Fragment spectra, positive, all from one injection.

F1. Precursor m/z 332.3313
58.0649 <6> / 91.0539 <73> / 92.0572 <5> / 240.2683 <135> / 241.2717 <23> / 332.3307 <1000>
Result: Benzyl-dimethyl-tetradecylammonium, CCCCCCCCCCCCCC[N+](C)(C)Cc1ccccc1 or a close isomer (C23H42N, [M]+). Likely class: Benzene and substituted derivatives. Retention 9.3 min.
Candidates for C23H42N [M]+, with the chance of each: Benzyl-dimethyl-tetradecylammonium, CCCCCCCCCCCCCC[N+](C)(C)Cc1ccccc1 (96%) | not listed (4%)
Peaks: m/z 58.0649 C3H8N+ | m/z 91.0539 C7H7+ | m/z 240.2683 C16H34N+ | m/z 332.3307 C23H42N+ (precursor)

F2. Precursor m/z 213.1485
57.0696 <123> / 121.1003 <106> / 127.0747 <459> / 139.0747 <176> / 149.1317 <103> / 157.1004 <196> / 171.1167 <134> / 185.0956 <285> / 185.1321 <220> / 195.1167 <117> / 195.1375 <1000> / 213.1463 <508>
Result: Composition C12H21O3+; not identified further. Retention 7.7 min.
Peaks: m/z 57.0696 C4H9+ | m/z 121.1003 C9H13+ | m/z 127.0747 C7H11O2+ | m/z 139.0747 C8H11O2+ | m/z 149.1317 C11H17+ | m/z 195.1375 C12H19O2+ | m/z 213.1463 C12H21O3+ (precursor)

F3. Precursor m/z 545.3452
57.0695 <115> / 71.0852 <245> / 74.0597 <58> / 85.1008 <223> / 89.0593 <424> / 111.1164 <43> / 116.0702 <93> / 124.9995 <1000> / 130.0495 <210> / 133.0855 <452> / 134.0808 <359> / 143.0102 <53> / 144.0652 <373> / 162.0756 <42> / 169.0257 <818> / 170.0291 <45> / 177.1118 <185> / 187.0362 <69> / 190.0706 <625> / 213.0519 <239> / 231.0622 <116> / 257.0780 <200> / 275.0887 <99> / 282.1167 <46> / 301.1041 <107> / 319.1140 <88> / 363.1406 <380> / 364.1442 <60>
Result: C25H54O10P+; most likely C25H53O10P as [M+H]+. No structure assigned. Likely class: Organic phosphoric acids and derivatives. Retention 9.5 min.
Candidates for C25H53O10P [M+H]+, with the chance of each: CCCCCCCCCCCCCOCCOCCOCCOCCOCCOCCOP(=O)(O)O (18%) | CC(C)CCCCCCCCCCOCCOCCOCCOCCOCCOCCOP(=O)(O)O (8%) | not listed (74%)
Peaks: m/z 57.0695 C4H9+ | m/z 71.0852 C5H11+ | m/z 85.1008 C6H13+ | m/z 89.0593 C4H9O2+ | m/z 111.1164 C8H15+ | m/z 124.9995 C2H6O4P+ | m/z 133.0855 C6H13O3+ | m/z 143.0102 C2H8O5P+ | m/z 169.0257 C4H10O5P+ | m/z 177.1118 C8H17O4+ | m/z 187.0362 C4H12O6P+ | m/z 213.0519 C6H14O6P+ | m/z 231.0622 C6H16O7P+ | m/z 257.0780 C8H18O7P+ | m/z 275.0887 C8H20O8P+ | m/z 301.1041 C10H22O8P+ | m/z 319.1140 C10H24O9P+ | m/z 363.1406 C12H28O10P+

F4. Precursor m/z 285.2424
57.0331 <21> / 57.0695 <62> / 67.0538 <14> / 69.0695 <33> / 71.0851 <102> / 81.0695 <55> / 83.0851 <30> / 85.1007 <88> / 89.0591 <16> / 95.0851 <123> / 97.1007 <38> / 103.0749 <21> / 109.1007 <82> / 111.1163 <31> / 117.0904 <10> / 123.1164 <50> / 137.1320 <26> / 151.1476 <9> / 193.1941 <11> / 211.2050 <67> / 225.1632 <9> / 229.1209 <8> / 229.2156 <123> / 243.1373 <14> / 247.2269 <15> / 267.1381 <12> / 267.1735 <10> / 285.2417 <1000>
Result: Composition C17H33O3+; not identified further. Retention 9.1 min.
Peaks: m/z 57.0331 C3H5O+ | m/z 57.0695 C4H9+ | m/z 67.0538 C5H7+ | m/z 69.0695 C5H9+ | m/z 71.0851 C5H11+ | m/z 81.0695 C6H9+ | m/z 83.0851 C6H11+ | m/z 85.1007 C6H13+ | m/z 95.0851 C7H11+ | m/z 97.1007 C7H13+ | m/z 103.0749 C5H11O2+ | m/z 109.1007 C8H13+ | m/z 111.1163 C8H15+ | m/z 117.0904 C6H13O2+ | m/z 123.1164 C9H15+ | m/z 137.1320 C10H17+ | m/z 151.1476 C11H19+ | m/z 193.1941 C14H25+ | m/z 211.2050 C14H27O+ | m/z 229.2156 C14H29O2+ | m/z 247.2269 C14H31O3+ | m/z 285.2417 C17H33O3+ (precursor)

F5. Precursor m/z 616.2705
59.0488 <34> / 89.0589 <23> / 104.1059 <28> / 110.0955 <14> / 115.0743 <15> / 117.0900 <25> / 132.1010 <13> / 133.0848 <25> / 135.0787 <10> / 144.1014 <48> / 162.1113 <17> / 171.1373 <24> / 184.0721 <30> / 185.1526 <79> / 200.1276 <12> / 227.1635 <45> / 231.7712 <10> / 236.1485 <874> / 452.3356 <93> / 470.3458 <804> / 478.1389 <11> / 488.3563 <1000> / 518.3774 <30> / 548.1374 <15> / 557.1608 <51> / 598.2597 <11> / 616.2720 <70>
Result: Unknown. Retention 8.5 min.

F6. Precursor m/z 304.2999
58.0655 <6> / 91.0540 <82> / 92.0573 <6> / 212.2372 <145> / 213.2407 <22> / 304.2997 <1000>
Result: Benzododecinium, CCCCCCCCCCCC[N+](C)(C)Cc1ccccc1 or a close isomer (C21H38N, [M]+). Likely class: Benzene and substituted derivatives. Retention 8.8 min.
Candidates for C21H38N [M]+, with the chance of each: Benzododecinium, CCCCCCCCCCCC[N+](C)(C)Cc1ccccc1 (97%) | not listed (3%)
Peaks: m/z 58.0655 C3H8N+ | m/z 91.0540 C7H7+ | m/z 212.2372 C14H30N+ | m/z 304.2997 C21H38N+ (precursor)

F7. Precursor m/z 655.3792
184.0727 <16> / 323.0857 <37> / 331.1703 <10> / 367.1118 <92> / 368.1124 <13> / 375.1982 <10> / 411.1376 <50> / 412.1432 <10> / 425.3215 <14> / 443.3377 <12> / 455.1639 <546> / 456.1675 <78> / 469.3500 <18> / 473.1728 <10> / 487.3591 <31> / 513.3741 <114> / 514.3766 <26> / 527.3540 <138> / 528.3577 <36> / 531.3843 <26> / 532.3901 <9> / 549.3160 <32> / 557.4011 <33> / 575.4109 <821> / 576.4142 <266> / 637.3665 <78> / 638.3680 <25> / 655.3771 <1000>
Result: No annotation. Retention 9.9 min.

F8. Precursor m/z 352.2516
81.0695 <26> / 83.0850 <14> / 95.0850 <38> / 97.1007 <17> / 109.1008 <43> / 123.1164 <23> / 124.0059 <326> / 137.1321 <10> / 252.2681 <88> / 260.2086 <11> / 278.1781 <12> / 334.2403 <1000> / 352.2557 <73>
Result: C17H38NO4S+; most likely C17H37NO4S as [M+H]+. No structure assigned. Likely class: Organic sulfonic acids and derivatives. Retention 8.7 min.
Candidates for C17H37NO4S [M+H]+, with the chance of each: Capnine, CC(C)CCCCCCCCCCCC(O)C(N)CS(=O)(=O)O (30%) | CCCCCCCCCCCCCCC(O)C(N)CS(=O)(=O)O (in silico) (8%) | not listed (62%)
Peaks: m/z 109.1008 C8H13+ | m/z 124.0059 C2H6NO3S+ | m/z 252.2681 C17H34N+ | m/z 334.2403 C17H36NO3S+

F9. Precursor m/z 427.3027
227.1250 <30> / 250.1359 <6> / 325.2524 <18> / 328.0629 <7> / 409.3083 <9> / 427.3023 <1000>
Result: No annotation. Retention 10.3 min.

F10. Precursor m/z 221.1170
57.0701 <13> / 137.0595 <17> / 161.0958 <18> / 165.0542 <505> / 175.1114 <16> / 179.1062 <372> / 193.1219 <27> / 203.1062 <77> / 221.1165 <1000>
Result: Composition C13H17O3+; not identified further. Retention 9.4 min.
Peaks: m/z 165.0542 C9H9O3+ | m/z 179.1062 C11H15O2+ | m/z 193.1219 C12H17O2+ | m/z 203.1062 C13H15O2+ | m/z 221.1165 C13H17O3+ (precursor)

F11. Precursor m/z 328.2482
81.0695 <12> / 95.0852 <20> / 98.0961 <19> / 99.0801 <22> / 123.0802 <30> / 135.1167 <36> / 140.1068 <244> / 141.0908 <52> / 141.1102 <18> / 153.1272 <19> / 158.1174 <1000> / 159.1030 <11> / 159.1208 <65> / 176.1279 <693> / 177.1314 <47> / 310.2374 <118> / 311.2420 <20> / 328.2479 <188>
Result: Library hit: CC(C)CC1NC(=O)CCCCCCCC(C)OC(=O)CC1O; C18H33NO4; [M+H]+. Retention 7.9 min.
Peaks: m/z 123.0802 C8H11O+ | m/z 135.1167 C10H15+ | m/z 140.1068 C8H14NO+ | m/z 158.1174 C8H16NO2+ | m/z 176.1279 C8H18NO3+ | m/z 310.2374 C18H32NO3+ | m/z 328.2479 C18H34NO4+ (precursor)

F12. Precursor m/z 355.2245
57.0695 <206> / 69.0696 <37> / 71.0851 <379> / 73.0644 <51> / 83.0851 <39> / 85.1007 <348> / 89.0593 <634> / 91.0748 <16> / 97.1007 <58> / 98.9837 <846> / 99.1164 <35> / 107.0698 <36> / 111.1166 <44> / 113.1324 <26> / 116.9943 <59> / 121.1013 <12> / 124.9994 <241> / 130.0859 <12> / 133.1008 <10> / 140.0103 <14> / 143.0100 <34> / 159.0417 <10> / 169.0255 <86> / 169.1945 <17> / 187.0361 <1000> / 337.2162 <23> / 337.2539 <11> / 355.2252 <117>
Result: C16H36O6P+; most likely C16H35O6P as [M+H]+. No structure assigned. Likely class: Organic phosphoric acids and derivatives. Retention 9.3 min.
Candidates for C16H35O6P [M+H]+, with the chance of each: 2-(2-dodecoxyethoxy)ethyl dihydrogen phosphate, CCCCCCCCCCCCOCCOCCOP(=O)(O)O (46%) | not listed (54%)
Peaks: m/z 57.0695 C4H9+ | m/z 71.0851 C5H11+ | m/z 73.0644 C4H9O+ | m/z 85.1007 C6H13+ | m/z 89.0593 C4H9O2+ | m/z 97.1007 C7H13+ | m/z 98.9837 H4O4P+ | m/z 111.1166 C8H15+ | m/z 124.9994 C2H6O4P+ | m/z 169.0255 C4H10O5P+ | m/z 187.0361 C4H12O6P+ | m/z 355.2252 C16H36O6P+ (precursor)

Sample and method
Source given for the study: environmental samples
MS platform: LTQ Orbitrap Elite
Sample: setting: surf zone; extract: PPL solid-phase extraction; latitude and longitude as deposited: 32.54 N, 117.13 W; material: seawater or river water; site: Border Field; method: LC-MS/MS positive mode, LTQ Orbitrap Elite
Title: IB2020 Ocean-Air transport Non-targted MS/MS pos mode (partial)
